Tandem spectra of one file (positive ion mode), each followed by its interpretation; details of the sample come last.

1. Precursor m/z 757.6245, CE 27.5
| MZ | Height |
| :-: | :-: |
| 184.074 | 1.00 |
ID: Lipid SM 38:2;O2 (C43H85N2O6P, [M+H]+); chains and positions are not fixed. Estimated probability 1.00. Eluted at 10.9 min.
Peak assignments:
184.074: C5H15NO4P+

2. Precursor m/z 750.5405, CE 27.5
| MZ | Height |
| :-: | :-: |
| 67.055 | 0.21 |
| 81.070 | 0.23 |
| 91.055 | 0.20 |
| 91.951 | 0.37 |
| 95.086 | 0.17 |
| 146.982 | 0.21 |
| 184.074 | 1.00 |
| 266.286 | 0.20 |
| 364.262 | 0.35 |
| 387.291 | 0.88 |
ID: Composition C43H77NO7P+; not identified further. Likely class: Glycerophospholipids. Estimated probability 0.94. Eluted at 11.2 min.
Peak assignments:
387.291: C25H39O3+
266.286: C18H36N+
184.074: C5H15NO4P+
95.086: C7H11+
91.055: C7H7+
81.070: C6H9+
67.055: C5H7+

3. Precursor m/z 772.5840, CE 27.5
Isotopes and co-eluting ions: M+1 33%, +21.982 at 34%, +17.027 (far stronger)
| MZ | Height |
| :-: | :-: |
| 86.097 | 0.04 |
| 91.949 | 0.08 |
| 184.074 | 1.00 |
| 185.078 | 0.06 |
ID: Composition C43H83NO8P+; not identified further. Likely class: Glycerophospholipids. Estimated probability 1.00. Eluted at 11.5 min.
Peak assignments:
184.074: C5H15NO4P+
86.097: C5H12N+

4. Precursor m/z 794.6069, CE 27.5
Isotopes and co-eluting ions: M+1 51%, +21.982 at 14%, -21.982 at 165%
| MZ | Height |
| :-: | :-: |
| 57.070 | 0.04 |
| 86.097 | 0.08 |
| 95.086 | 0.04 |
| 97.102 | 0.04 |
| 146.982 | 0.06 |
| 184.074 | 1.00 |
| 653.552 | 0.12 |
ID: Composition C44H86NNaO7P+; not identified further. Likely class: Glycerophospholipids. Another ion of the same compound would help confirm this. Estimated probability 0.95. Eluted at 12.3 min.
Peak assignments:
146.982: C2H5NaO4P+
97.102: C7H13+
95.086: C7H11+
86.097: C5H12N+
57.070: C4H9+

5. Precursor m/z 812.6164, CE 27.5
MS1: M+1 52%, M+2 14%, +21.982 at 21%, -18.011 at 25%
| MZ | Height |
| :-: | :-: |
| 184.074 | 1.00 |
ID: Lipid: PC 38:3 (C46H86NO8P, [M+H]+). Eluted at 12.4 min.
Peak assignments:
184.074: C5H15NO4P+

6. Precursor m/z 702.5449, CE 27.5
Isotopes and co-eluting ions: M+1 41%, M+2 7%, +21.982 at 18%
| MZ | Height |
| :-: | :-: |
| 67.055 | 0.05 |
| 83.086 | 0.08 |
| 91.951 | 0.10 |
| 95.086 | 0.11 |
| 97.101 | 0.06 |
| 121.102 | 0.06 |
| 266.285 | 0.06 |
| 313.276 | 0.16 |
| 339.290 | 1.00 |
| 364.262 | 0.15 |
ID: Composition C39H77NO7P+; not identified further. Likely class: Glycerophospholipids. Estimated probability 0.99. Eluted at 12.3 min.
Peak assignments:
339.290: C21H39O3+
313.276: C19H37O3+
266.285: C18H36N+
121.102: C9H13+
97.101: C7H13+
95.086: C7H11+
83.086: C6H11+
67.055: C5H7+

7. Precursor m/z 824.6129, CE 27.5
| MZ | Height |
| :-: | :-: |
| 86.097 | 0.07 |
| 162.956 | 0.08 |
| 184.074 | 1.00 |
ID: Composition C47H87NO8P+; not identified further. Likely class: Glycerophospholipids. Estimated probability 0.99. Eluted at 11.2 min.
Peak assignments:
184.074: C5H15NO4P+
86.097: C5H12N+

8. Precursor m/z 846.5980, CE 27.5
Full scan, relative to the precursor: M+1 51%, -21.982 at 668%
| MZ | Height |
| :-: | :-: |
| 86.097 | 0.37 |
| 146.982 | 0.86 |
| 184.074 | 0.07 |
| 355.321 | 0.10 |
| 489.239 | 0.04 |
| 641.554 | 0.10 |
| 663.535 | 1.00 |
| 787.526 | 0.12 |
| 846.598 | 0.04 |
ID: Composition C47H86NNaO8P+; not identified further. Likely class: Glycerophospholipids. Estimated probability 0.97. Eluted at 12.1 min.
Peak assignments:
846.598: C47H86NNaO8P+ (precursor)
787.526: C44H77NaO8P+
489.239: C25H39NaO6P+
355.321: C22H43O3+
146.982: C2H5NaO4P+
86.097: C5H12N+

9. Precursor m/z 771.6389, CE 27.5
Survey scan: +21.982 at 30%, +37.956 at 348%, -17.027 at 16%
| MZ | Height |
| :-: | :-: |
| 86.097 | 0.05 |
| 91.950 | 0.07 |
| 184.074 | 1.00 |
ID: Fragments are those of a sphingomyelin. Mass fits SM 39:2;O2, C44H87N2O6P, as [M+H]+. Eluted at 12.1 min.
Peak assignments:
184.074: C5H15NO4P+
86.097: C5H12N+

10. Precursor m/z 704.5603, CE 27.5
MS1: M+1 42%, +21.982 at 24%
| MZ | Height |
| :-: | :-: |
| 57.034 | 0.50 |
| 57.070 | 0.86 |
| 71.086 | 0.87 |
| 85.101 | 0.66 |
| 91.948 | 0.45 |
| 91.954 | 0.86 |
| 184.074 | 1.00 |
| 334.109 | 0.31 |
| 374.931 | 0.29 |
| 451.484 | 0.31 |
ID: Lipid: PC O-31:1 (C39H78NO7P, [M+H]+). Only the total of carbons and double bonds is known. Eluted at 12.7 min.
Peak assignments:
184.074: C5H15NO4P+
85.101: C6H13+
71.086: C5H11+
57.070: C4H9+
57.034: C3H5O+

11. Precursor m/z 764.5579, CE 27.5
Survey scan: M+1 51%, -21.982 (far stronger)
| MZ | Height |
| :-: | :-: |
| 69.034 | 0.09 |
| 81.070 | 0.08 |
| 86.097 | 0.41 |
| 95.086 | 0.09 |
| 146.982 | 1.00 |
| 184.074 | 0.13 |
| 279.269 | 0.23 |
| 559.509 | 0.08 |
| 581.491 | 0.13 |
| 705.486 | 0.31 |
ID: C42H80NNaO7P+; most likely C42H80NO7P as [M+Na]+. No structure assigned. Likely class: Glycerophospholipids. Estimated probability 0.92. Eluted at 10.2 min.
Peak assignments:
705.486: C39H71NaO7P+
146.982: C2H5NaO4P+
95.086: C7H11+
86.097: C5H12N+
81.070: C6H9+
69.034: C4H5O+

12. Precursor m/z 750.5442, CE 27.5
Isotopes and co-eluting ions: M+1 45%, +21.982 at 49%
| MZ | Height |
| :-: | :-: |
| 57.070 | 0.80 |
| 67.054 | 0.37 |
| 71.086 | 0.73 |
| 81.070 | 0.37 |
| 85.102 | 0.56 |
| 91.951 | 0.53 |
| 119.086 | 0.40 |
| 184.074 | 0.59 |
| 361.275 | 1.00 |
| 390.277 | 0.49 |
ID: Composition C43H77NO7P+; not identified further. Likely class: Glycerophospholipids. Estimated probability 0.98. Eluted at 10.2 min.
Peak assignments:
390.277: C20H41NO4P+
361.275: C23H37O3+
184.074: C5H15NO4P+
119.086: C9H11+
85.102: C6H13+
81.070: C6H9+
71.086: C5H11+
67.054: C5H7+
57.070: C4H9+

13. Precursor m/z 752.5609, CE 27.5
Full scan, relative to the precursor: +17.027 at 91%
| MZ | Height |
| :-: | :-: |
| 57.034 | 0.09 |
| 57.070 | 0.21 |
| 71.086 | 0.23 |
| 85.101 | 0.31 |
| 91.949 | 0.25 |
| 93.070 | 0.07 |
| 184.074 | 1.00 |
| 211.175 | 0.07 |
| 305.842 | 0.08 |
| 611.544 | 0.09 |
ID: Tentative composition C43H79NO7P+. Estimated probability 0.72. Eluted at 11.6 min.
Peak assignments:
611.544: C41H71O3+
184.074: C5H15NO4P+
93.070: C7H9+
85.101: C6H13+
71.086: C5H11+
57.070: C4H9+
57.034: C3H5O+

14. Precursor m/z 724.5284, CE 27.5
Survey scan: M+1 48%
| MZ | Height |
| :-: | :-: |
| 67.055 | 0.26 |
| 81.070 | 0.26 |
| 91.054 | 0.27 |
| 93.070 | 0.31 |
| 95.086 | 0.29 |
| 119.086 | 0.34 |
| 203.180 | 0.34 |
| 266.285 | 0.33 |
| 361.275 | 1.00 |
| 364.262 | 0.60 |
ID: Composition C41H75NO7P+; not identified further. Likely class: Glycerophospholipids. Estimated probability 1.00. Eluted at 10.3 min.
Peak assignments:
361.275: C23H37O3+
266.285: C18H36N+
203.180: C15H23+
119.086: C9H11+
95.086: C7H11+
93.070: C7H9+
91.054: C7H7+
81.070: C6H9+
67.055: C5H7+

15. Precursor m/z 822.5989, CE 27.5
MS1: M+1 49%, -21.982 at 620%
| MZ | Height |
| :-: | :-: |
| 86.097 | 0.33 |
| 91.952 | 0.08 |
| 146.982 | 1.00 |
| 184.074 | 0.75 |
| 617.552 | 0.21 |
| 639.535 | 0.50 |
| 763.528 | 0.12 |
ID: Tentative composition C45H86NNaO8P+. Eluted at 12.5 min.
Peak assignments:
763.528: C42H77NaO8P+
146.982: C2H5NaO4P+
86.097: C5H12N+

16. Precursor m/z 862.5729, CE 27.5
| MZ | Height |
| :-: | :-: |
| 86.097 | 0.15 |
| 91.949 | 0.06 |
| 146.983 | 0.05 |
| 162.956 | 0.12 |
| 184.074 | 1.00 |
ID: Tentative composition C47H86KNO8P+. Eluted at 12.2 min.
Peak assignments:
162.956: C2H5KO4P+
86.097: C5H12N+

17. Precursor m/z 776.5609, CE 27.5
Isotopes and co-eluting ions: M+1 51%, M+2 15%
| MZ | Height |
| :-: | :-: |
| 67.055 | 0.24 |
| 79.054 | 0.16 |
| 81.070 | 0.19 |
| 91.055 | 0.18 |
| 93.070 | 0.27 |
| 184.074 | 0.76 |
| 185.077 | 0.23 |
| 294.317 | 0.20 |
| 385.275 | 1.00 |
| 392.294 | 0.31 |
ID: Composition C45H79NO7P+; not identified further. Likely class: Glycerophospholipids. Estimated probability 1.00. Eluted at 11.9 min.
Peak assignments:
294.317: C20H40N+
184.074: C5H15NO4P+
93.070: C7H9+
91.055: C7H7+
81.070: C6H9+
79.054: C6H7+
67.055: C5H7+

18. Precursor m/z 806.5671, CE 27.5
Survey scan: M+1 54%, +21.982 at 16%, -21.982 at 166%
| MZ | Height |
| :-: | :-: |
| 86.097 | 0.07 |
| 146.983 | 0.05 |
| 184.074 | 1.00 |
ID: C46H81NO8P+; most likely C46H80NO8P as [M+H]+. No structure assigned. Likely class: Glycerophospholipids. Estimated probability 0.91. Eluted at 11.6 min.
Peak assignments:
184.074: C5H15NO4P+
86.097: C5H12N+

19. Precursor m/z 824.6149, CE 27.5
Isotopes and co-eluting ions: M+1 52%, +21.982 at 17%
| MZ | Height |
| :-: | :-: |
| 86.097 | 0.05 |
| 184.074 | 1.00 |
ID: Composition C47H87NO8P+; not identified further. Likely class: Glycerophospholipids. Estimated probability 1.00. Eluted at 11.6 min.
Peak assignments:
184.074: C5H15NO4P+
86.097: C5H12N+

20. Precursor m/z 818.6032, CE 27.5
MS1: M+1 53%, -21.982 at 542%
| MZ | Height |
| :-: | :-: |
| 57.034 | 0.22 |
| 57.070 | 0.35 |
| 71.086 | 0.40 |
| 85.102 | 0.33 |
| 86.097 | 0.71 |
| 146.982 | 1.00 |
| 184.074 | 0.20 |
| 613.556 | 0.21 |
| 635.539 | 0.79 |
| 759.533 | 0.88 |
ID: C46H86NNaO7P+; most likely C46H86NO7P as [M+Na]+. No structure assigned. Likely class: Glycerophospholipids. Estimated probability 0.91. Eluted at 12.3 min.
Peak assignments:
759.533: C43H77NaO7P+
146.982: C2H5NaO4P+
86.097: C5H12N+
85.102: C6H13+
71.086: C5H11+
57.070: C4H9+
57.034: C3H5O+

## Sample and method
Organism: Mus musculus
Instrument: Thermo Q Exactive Orbitrap
Sample metadata: treatment: dimethyl fumarate; material: blood plasma; medium: high-fat diet; chromatography: Reversed phase; Thermo Acclaim C30 (150 x 2.1mm,3um); diet: HFD
Project: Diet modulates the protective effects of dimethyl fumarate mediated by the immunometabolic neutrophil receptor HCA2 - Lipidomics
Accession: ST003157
